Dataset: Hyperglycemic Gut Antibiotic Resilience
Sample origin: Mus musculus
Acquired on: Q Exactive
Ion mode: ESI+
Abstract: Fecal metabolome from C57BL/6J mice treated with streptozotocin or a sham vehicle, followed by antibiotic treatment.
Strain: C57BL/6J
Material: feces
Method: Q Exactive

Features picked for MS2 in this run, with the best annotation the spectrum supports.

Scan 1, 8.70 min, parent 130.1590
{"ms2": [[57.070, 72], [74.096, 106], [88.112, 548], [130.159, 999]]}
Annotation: Ion formula C8H20N+; adduct and structure open. Class: Organonitrogen compounds.
Annotated peaks: 130.159 precursor; 88.112 C5H14N+; 74.096 C4H12N+; 57.070 C4H9+

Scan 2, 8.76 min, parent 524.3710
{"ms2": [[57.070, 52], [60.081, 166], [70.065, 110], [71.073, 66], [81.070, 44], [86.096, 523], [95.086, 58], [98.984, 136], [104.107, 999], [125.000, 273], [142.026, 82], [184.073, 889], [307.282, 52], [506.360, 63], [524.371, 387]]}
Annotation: [M+H]+ of LPC 18:0, C26H54NO7P (rule-based lipid annotation).
Annotated peaks: 524.371 precursor; 506.360 C26H53NO6P+; 184.073 C5H15NO4P+; 142.026 C2H9NO4P+; 125.000 C2H6O4P+; 104.107 C5H14NO+; 98.984 H4O4P+; 95.086 C7H11+; 86.096 C5H12N+; 81.070 C6H9+; 70.065 C4H8N+; 60.081 C3H10N+; 57.070 C4H9+

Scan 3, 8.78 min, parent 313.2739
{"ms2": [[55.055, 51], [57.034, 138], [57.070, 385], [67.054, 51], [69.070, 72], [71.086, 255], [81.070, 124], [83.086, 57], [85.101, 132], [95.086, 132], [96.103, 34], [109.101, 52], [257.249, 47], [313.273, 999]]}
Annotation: Ion formula C19H37O3+; adduct and structure open. Class: Glycerolipids. May be an in-source fragment.
Annotated peaks: 313.273 precursor; 109.101 C8H13+; 95.086 C7H11+; 85.101 C6H13+; 83.086 C6H11+; 81.070 C6H9+; 71.086 C5H11+; 69.070 C5H9+; 67.054 C5H7+; 57.070 C4H9+; 57.034 C3H5O+; 55.055 C4H7+

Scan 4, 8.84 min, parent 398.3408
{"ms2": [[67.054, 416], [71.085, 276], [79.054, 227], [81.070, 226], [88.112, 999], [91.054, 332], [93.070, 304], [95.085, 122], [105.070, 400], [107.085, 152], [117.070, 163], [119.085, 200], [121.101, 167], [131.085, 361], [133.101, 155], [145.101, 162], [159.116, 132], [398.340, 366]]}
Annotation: Lipid *NCCCCC with * = one 22:6 acyl chain (C27H43NO, [M+H]+), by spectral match.
Annotated peaks: 398.340 precursor; 159.116 C12H15+; 145.101 C11H13+; 133.101 C10H13+; 131.085 C10H11+; 121.101 C9H13+; 119.085 C9H11+; 117.070 C9H9+; 107.085 C8H11+; 105.070 C8H9+; 95.085 C7H11+; 93.070 C7H9+; 91.054 C7H7+; 88.112 C5H14N+; 81.070 C6H9+; 79.054 C6H7+; 71.085 C5H11+; 67.054 C5H7+

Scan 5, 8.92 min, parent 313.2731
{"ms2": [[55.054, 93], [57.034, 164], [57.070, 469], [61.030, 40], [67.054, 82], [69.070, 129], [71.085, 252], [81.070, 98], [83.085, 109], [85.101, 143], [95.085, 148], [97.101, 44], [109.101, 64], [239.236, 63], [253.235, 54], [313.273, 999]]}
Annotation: Ion formula C19H37O3+; adduct and structure open. Class: Glycerolipids.
Annotated peaks: 313.273 precursor; 239.236 C16H31O+; 109.101 C8H13+; 97.101 C7H13+; 95.085 C7H11+; 85.101 C6H13+; 83.085 C6H11+; 81.070 C6H9+; 71.085 C5H11+; 69.070 C5H9+; 67.054 C5H7+; 57.070 C4H9+; 57.034 C3H5O+; 55.054 C4H7+

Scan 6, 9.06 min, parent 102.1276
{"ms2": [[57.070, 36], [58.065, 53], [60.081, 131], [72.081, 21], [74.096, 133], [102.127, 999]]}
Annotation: Ion formula C6H16N+; adduct and structure open. Class: Organonitrogen compounds.
Annotated peaks: 102.127 precursor; 74.096 C4H12N+; 72.081 C4H10N+; 60.081 C3H10N+; 58.065 C3H8N+; 57.070 C4H9+

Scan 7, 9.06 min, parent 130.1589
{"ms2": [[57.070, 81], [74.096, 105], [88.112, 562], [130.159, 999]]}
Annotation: Ion formula C8H20N+; adduct and structure open. Class: Organonitrogen compounds.
Annotated peaks: 130.159 precursor; 88.112 C5H14N+; 74.096 C4H12N+; 57.070 C4H9+

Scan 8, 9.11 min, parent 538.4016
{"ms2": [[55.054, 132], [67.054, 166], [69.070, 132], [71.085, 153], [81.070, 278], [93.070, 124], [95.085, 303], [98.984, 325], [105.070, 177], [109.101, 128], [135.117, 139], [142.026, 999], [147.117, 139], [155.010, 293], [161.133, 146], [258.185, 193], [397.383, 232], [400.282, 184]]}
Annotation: [M+H]+ of C31H56NO4P; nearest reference O(C1CCC2(C)C(=CCC3C2CCC2(C)C(C(C)CCC(CC)C(C)C)CCC32)C1)P(=O)(O)OCCN, or a close isomer.
Annotated peaks: 397.383 C29H49+; 161.133 C12H17+; 147.117 C11H15+; 142.026 C2H9NO4P+; 135.117 C10H15+; 109.101 C8H13+; 105.070 C8H9+; 95.085 C7H11+; 93.070 C7H9+; 81.070 C6H9+; 71.085 C5H11+; 69.070 C5H9+; 67.054 C5H7+

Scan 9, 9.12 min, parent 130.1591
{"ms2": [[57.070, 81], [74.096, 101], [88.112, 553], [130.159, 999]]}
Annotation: Ion formula C8H20N+; adduct and structure open. Class: Organonitrogen compounds.
Annotated peaks: 130.159 precursor; 88.112 C5H14N+; 74.096 C4H12N+; 57.070 C4H9+

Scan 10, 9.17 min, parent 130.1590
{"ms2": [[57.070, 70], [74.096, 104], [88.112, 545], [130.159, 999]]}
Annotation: Ion formula C8H20N+; adduct and structure open. Class: Organonitrogen compounds.
Annotated peaks: 130.159 precursor; 88.112 C5H14N+; 74.096 C4H12N+; 57.070 C4H9+

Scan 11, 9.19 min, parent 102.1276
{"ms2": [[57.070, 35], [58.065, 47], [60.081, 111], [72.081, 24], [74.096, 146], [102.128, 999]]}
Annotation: Ion formula C6H16N+; adduct and structure open. Class: Organonitrogen compounds.
Annotated peaks: 102.128 precursor; 74.096 C4H12N+; 72.081 C4H10N+; 60.081 C3H10N+; 58.065 C3H8N+; 57.070 C4H9+

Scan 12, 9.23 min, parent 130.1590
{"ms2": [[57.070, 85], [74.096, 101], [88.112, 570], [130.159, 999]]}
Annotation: Ion formula C8H20N+; adduct and structure open. Class: Organonitrogen compounds.
Annotated peaks: 130.159 precursor; 88.112 C5H14N+; 74.096 C4H12N+; 57.070 C4H9+

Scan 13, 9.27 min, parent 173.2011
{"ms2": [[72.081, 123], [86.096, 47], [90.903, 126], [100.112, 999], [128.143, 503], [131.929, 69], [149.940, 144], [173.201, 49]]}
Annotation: Likely formula C10H24N2 ([M+H]+, ion C10H25N2+). Class: Organonitrogen compounds.
Annotated peaks: 173.201 precursor; 128.143 C8H18N+; 100.112 C6H14N+; 86.096 C5H12N+; 72.081 C4H10N+

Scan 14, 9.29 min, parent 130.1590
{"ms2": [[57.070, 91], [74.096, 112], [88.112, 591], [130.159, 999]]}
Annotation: Ion formula C8H20N+; adduct and structure open. Class: Organonitrogen compounds.
Annotated peaks: 130.159 precursor; 88.112 C5H14N+; 74.096 C4H12N+; 57.070 C4H9+

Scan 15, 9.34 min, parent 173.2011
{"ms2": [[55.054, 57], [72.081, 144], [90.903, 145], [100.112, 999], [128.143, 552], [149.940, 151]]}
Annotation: Likely formula C10H24N2 ([M+H]+, ion C10H25N2+). Class: Organonitrogen compounds.
Annotated peaks: 128.143 C8H18N+; 100.112 C6H14N+; 72.081 C4H10N+; 55.054 C4H7+

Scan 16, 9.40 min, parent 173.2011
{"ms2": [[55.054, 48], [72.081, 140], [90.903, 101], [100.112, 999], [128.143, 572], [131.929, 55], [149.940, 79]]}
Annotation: Likely formula C10H24N2 ([M+H]+, ion C10H25N2+). Class: Organonitrogen compounds.
Annotated peaks: 128.143 C8H18N+; 100.112 C6H14N+; 72.081 C4H10N+; 55.054 C4H7+

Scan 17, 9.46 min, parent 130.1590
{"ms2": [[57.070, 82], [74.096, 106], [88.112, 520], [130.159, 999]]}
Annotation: Ion formula C8H20N+; adduct and structure open. Class: Organonitrogen compounds.
Annotated peaks: 130.159 precursor; 88.112 C5H14N+; 74.096 C4H12N+; 57.070 C4H9+

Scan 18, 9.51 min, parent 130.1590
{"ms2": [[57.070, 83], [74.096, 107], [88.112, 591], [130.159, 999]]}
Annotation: Ion formula C8H20N+; adduct and structure open. Class: Organonitrogen compounds.
Annotated peaks: 130.159 precursor; 88.112 C5H14N+; 74.096 C4H12N+; 57.070 C4H9+

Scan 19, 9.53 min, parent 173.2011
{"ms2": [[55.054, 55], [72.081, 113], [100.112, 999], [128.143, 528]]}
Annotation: Likely formula C10H24N2 ([M+H]+, ion C10H25N2+). Class: Organonitrogen compounds.
Annotated peaks: 128.143 C8H18N+; 100.112 C6H14N+; 72.081 C4H10N+; 55.054 C4H7+

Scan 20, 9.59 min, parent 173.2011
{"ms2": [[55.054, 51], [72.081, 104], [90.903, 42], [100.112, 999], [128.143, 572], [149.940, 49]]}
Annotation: Likely formula C10H24N2 ([M+H]+, ion C10H25N2+). Class: Organonitrogen compounds.
Annotated peaks: 128.143 C8H18N+; 100.112 C6H14N+; 72.081 C4H10N+; 55.054 C4H7+
